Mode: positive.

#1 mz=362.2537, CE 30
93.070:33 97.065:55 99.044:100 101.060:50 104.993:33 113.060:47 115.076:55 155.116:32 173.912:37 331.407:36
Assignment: The ion is C18H36NO6+. RT 28.3 min.
Fragment ions: 93.070 = C7H9+; 97.065 = C6H9O+; 99.044 = C5H7O2+; 101.060 = C5H9O2+; 113.060 = C6H9O2+; 115.076 = C6H11O2+

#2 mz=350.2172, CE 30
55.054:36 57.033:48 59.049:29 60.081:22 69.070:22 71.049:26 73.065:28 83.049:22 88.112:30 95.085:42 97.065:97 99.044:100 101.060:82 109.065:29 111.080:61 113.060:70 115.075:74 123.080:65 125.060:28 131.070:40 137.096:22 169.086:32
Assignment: The ion is C16H32NO7+. RT 28.5 min.
Fragment ions: 55.054 = C4H7+; 57.033 = C3H5O+; 59.049 = C3H7O+; 69.070 = C5H9+; 71.049 = C4H7O+; 73.065 = C4H9O+; 83.049 = C5H7O+; 95.085 = C7H11+; 97.065 = C6H9O+; 99.044 = C5H7O2+; 101.060 = C5H9O2+; 109.065 = C7H9O+; 111.080 = C7H11O+; 113.060 = C6H9O2+; 115.075 = C6H11O2+; 123.080 = C8H11O+; 125.060 = C7H9O2+; 131.070 = C6H11O3+; 137.096 = C9H13O+; 169.086 = C9H13O3+

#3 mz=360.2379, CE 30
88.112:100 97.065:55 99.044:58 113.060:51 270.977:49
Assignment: The ion is C18H34NO6+. RT 28.6 min.
Fragment ions: 88.112 = C5H14N+; 97.065 = C6H9O+; 99.044 = C5H7O2+; 113.060 = C6H9O2+

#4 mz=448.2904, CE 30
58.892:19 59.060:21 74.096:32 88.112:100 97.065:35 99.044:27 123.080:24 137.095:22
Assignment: Best ion formula, uncertain: C22H42NO8+. RT 28.5 min.
Fragment ions: 74.096 = C4H12N+; 88.112 = C5H14N+; 97.065 = C6H9O+; 99.044 = C5H7O2+; 123.080 = C8H11O+; 137.095 = C9H13O+

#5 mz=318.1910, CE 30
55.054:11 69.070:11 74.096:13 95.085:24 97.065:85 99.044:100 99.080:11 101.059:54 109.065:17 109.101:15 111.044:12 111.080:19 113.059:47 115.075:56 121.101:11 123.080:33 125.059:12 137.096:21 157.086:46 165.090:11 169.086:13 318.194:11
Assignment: The ion is C15H28NO6+. RT 28.5 min.
Fragment ions: 55.054 = C4H7+; 69.070 = C5H9+; 95.085 = C7H11+; 97.065 = C6H9O+; 99.044 = C5H7O2+; 99.080 = C6H11O+; 101.059 = C5H9O2+; 109.065 = C7H9O+; 109.101 = C8H13+; 111.044 = C6H7O2+; 111.080 = C7H11O+; 113.059 = C6H9O2+; 115.075 = C6H11O2+; 121.101 = C9H13+; 123.080 = C8H11O+; 125.059 = C7H9O2+; 137.096 = C9H13O+; 157.086 = C8H13O3+; 165.090 = C10H13O2+; 169.086 = C9H13O3+; 318.194 = precursor

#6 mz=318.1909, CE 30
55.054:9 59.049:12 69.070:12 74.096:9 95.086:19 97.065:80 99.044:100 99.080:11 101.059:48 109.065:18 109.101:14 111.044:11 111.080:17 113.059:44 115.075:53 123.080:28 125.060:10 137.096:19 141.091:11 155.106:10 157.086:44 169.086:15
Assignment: Ion C15H28NO6+, likely [M+NH4]+ of C15H24O6; structure open. RT 28.2 min.
Fragment ions: 55.054 = C4H7+; 59.049 = C3H7O+; 69.070 = C5H9+; 95.086 = C7H11+; 97.065 = C6H9O+; 99.044 = C5H7O2+; 99.080 = C6H11O+; 101.059 = C5H9O2+; 109.065 = C7H9O+; 109.101 = C8H13+; 111.044 = C6H7O2+; 111.080 = C7H11O+; 113.059 = C6H9O2+; 115.075 = C6H11O2+; 123.080 = C8H11O+; 125.060 = C7H9O2+; 137.096 = C9H13O+; 141.091 = C8H13O2+; 155.106 = C9H15O2+; 157.086 = C8H13O3+; 169.086 = C9H13O3+

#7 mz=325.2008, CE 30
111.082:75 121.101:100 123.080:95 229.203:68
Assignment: The ion is C18H29O5+. RT 28.5 min.
Fragment ions: 121.101 = C9H13+; 123.080 = C8H11O+

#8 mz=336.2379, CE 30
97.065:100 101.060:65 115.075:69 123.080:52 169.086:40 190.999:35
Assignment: The ion is C16H34NO6+. RT 28.4 min.
Fragment ions: 97.065 = C6H9O+; 101.060 = C5H9O2+; 115.075 = C6H11O2+; 123.080 = C8H11O+; 169.086 = C9H13O3+

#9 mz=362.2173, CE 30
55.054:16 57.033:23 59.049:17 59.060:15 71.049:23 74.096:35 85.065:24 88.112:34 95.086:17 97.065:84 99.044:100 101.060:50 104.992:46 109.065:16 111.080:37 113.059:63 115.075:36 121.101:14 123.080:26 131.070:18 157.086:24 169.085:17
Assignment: The ion is C17H32NO7+. RT 28.3 min.
Fragment ions: 55.054 = C4H7+; 57.033 = C3H5O+; 59.049 = C3H7O+; 71.049 = C4H7O+; 85.065 = C5H9O+; 95.086 = C7H11+; 97.065 = C6H9O+; 99.044 = C5H7O2+; 101.060 = C5H9O2+; 109.065 = C7H9O+; 111.080 = C7H11O+; 113.059 = C6H9O2+; 115.075 = C6H11O2+; 121.101 = C9H13+; 123.080 = C8H11O+; 131.070 = C6H11O3+; 157.086 = C8H13O3+; 169.085 = C9H13O3+

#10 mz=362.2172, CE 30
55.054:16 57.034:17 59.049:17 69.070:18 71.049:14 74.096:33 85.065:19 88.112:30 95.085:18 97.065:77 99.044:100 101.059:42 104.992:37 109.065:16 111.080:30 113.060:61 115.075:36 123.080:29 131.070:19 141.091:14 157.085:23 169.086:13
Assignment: The ion is C17H32NO7+. RT 28.2 min.
Fragment ions: 55.054 = C4H7+; 57.034 = C3H5O+; 59.049 = C3H7O+; 69.070 = C5H9+; 71.049 = C4H7O+; 85.065 = C5H9O+; 95.085 = C7H11+; 97.065 = C6H9O+; 99.044 = C5H7O2+; 101.059 = C5H9O2+; 109.065 = C7H9O+; 111.080 = C7H11O+; 113.060 = C6H9O2+; 115.075 = C6H11O2+; 123.080 = C8H11O+; 131.070 = C6H11O3+; 141.091 = C8H13O2+; 157.085 = C8H13O3+; 169.086 = C9H13O3+

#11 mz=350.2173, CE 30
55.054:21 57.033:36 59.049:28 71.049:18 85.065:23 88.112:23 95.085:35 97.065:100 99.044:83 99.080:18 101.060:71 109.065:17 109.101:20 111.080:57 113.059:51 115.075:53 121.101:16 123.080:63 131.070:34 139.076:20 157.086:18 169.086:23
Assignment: The ion is C16H32NO7+. RT 28.2 min.
Fragment ions: 55.054 = C4H7+; 57.033 = C3H5O+; 59.049 = C3H7O+; 71.049 = C4H7O+; 85.065 = C5H9O+; 95.085 = C7H11+; 97.065 = C6H9O+; 99.044 = C5H7O2+; 99.080 = C6H11O+; 101.060 = C5H9O2+; 109.065 = C7H9O+; 109.101 = C8H13+; 111.080 = C7H11O+; 113.059 = C6H9O2+; 115.075 = C6H11O2+; 121.101 = C9H13+; 123.080 = C8H11O+; 131.070 = C6H11O3+; 139.076 = C8H11O2+; 157.086 = C8H13O3+; 169.086 = C9H13O3+

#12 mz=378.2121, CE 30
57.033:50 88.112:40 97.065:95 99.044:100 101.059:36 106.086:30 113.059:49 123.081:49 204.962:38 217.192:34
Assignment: The ion is C17H32NO8+. RT 28.4 min.
Fragment ions: 57.033 = C3H5O+; 97.065 = C6H9O+; 99.044 = C5H7O2+; 101.059 = C5H9O2+; 113.059 = C6H9O2+; 123.081 = C8H11O+

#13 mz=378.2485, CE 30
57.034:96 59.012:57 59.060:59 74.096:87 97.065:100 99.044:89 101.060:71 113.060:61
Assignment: The ion is C18H36NO7+. RT 28.2 min.
Fragment ions: 57.034 = C3H5O+; 59.012 = C2H3O2+; 97.065 = C6H9O+; 99.044 = C5H7O2+; 101.060 = C5H9O2+; 113.060 = C6H9O2+

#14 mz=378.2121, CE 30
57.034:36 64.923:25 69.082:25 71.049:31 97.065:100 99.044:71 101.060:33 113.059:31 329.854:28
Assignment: The ion is C17H32NO8+. RT 28.2 min.
Fragment ions: 57.034 = C3H5O+; 71.049 = C4H7O+; 97.065 = C6H9O+; 99.044 = C5H7O2+; 101.060 = C5H9O2+; 113.059 = C6H9O2+

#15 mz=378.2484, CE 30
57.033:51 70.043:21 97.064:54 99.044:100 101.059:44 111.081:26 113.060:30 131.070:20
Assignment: The ion is C18H36NO7+. RT 28.4 min.
Fragment ions: 57.033 = C3H5O+; 97.064 = C6H9O+; 99.044 = C5H7O2+; 101.059 = C5H9O2+; 111.081 = C7H11O+; 113.060 = C6H9O2+; 131.070 = C6H11O3+

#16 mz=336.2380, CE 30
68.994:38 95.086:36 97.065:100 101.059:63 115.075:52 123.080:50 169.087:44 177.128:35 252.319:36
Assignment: The ion is C16H34NO6+. RT 28.2 min.
Fragment ions: 95.086 = C7H11+; 97.065 = C6H9O+; 101.059 = C5H9O2+; 115.075 = C6H11O2+; 123.080 = C8H11O+

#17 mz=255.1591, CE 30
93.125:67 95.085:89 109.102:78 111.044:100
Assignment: The ion is C14H23O4+. RT 28.5 min.
Fragment ions: 95.085 = C7H11+; 109.102 = C8H13+; 111.044 = C6H7O2+
Candidates, with the chance of each: 3,10-dioxabicyclo[10.4.0]hexadecane-4,9-dione, O=C1CCCCC(=O)OCC2CCCCC2CO1 as [M+H]+, p=0.08; COC1CC(OCC2C=CCCC2)C2COC1O2 as [M+H]+, p=0.06; CCCCCC1CC(O)C(O)C=CC(O)CC(=O)O1 as [M+H-H2O]+ (in silico), p=0.05; something else, p=0.81

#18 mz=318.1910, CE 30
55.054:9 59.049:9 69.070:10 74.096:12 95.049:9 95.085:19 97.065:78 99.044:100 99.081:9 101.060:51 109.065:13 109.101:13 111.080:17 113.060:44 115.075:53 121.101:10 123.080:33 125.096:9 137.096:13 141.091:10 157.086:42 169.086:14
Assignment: The ion is C15H28NO6+. RT 28.3 min.
Fragment ions: 55.054 = C4H7+; 59.049 = C3H7O+; 69.070 = C5H9+; 95.049 = C6H7O+; 95.085 = C7H11+; 97.065 = C6H9O+; 99.044 = C5H7O2+; 99.081 = C6H11O+; 101.060 = C5H9O2+; 109.065 = C7H9O+; 109.101 = C8H13+; 111.080 = C7H11O+; 113.060 = C6H9O2+; 115.075 = C6H11O2+; 121.101 = C9H13+; 123.080 = C8H11O+; 125.096 = C8H13O+; 137.096 = C9H13O+; 141.091 = C8H13O2+; 157.086 = C8H13O3+; 169.086 = C9H13O3+

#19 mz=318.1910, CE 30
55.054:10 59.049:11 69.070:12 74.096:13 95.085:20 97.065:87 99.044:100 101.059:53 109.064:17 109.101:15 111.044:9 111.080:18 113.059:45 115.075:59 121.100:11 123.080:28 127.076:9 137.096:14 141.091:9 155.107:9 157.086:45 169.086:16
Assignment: The ion is C15H28NO6+. RT 28.4 min.
Fragment ions: 55.054 = C4H7+; 59.049 = C3H7O+; 69.070 = C5H9+; 95.085 = C7H11+; 97.065 = C6H9O+; 99.044 = C5H7O2+; 101.059 = C5H9O2+; 109.064 = C7H9O+; 109.101 = C8H13+; 111.044 = C6H7O2+; 111.080 = C7H11O+; 113.059 = C6H9O2+; 115.075 = C6H11O2+; 121.100 = C9H13+; 123.080 = C8H11O+; 127.076 = C7H11O2+; 137.096 = C9H13O+; 141.091 = C8H13O2+; 155.107 = C9H15O2+; 157.086 = C8H13O3+; 169.086 = C9H13O3+

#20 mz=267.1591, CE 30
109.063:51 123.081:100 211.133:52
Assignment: The ion is C15H23O4+. RT 28.4 min.
Fragment ions: 123.081 = C8H11O+; 211.133 = C12H19O3+ (loss of C3H4O)

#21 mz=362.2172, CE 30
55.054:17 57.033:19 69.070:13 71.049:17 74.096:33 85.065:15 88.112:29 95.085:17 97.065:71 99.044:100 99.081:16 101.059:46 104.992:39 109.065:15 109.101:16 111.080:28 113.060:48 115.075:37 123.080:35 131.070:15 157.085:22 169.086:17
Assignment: Best ion formula, uncertain: C17H32NO7+. RT 28.5 min.
Fragment ions: 55.054 = C4H7+; 57.033 = C3H5O+; 69.070 = C5H9+; 71.049 = C4H7O+; 74.096 = C4H12N+; 85.065 = C5H9O+; 88.112 = C5H14N+; 95.085 = C7H11+; 97.065 = C6H9O+; 99.044 = C5H7O2+; 99.081 = C6H11O+; 101.059 = C5H9O2+; 109.065 = C7H9O+; 109.101 = C8H13+; 111.080 = C7H11O+; 113.060 = C6H9O2+; 115.075 = C6H11O2+; 123.080 = C8H11O+; 131.070 = C6H11O3+; 157.085 = C8H13O3+; 169.086 = C9H13O3+

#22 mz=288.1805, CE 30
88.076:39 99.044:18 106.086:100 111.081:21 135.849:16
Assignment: The ion is C14H26NO5+. RT 28.2 min.
Fragment ions: 88.076 = C4H10NO+; 99.044 = C5H7O2+; 106.086 = C4H12NO2+; 111.081 = C7H11O+

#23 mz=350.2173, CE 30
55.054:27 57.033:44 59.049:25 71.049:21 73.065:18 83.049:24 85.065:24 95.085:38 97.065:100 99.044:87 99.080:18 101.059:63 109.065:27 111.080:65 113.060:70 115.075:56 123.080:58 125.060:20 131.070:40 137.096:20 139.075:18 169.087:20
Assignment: The ion is C16H32NO7+. RT 28.4 min.
Fragment ions: 55.054 = C4H7+; 57.033 = C3H5O+; 59.049 = C3H7O+; 71.049 = C4H7O+; 73.065 = C4H9O+; 83.049 = C5H7O+; 85.065 = C5H9O+; 95.085 = C7H11+; 97.065 = C6H9O+; 99.044 = C5H7O2+; 99.080 = C6H11O+; 101.059 = C5H9O2+; 109.065 = C7H9O+; 111.080 = C7H11O+; 113.060 = C6H9O2+; 115.075 = C6H11O2+; 123.080 = C8H11O+; 125.060 = C7H9O2+; 131.070 = C6H11O3+; 137.096 = C9H13O+; 139.075 = C8H11O2+; 169.087 = C9H13O3+

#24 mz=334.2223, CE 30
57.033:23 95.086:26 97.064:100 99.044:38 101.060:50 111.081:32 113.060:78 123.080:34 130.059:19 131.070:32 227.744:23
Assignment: The ion is C16H32NO6+. RT 28.3 min.
Fragment ions: 57.033 = C3H5O+; 95.086 = C7H11+; 97.064 = C6H9O+; 99.044 = C5H7O2+; 101.060 = C5H9O2+; 111.081 = C7H11O+; 113.060 = C6H9O2+; 123.080 = C8H11O+; 131.070 = C6H11O3+

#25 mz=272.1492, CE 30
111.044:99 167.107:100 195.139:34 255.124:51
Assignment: Ion C13H22NO5+, likely [M+NH4]+ of C13H18O5; structure open. RT 28.2 min.
Fragment ions: 111.044 = C6H7O2+; 167.107 = C10H15O2+

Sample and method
Organism: Caenorhabditis elegans
Acquired on: Thermo Orbitrap ID-X Tribrid
Sample: material: whole worms (day 1 adults); time: day 1 adult; genotype: osm-8(dr170) ptr-23(dr180) double mutant; method: positive mode lipidomics, C18; medium: NGM plates with OP50, 51 mM NaCl; sample source: C.Elegans tissue
Dataset: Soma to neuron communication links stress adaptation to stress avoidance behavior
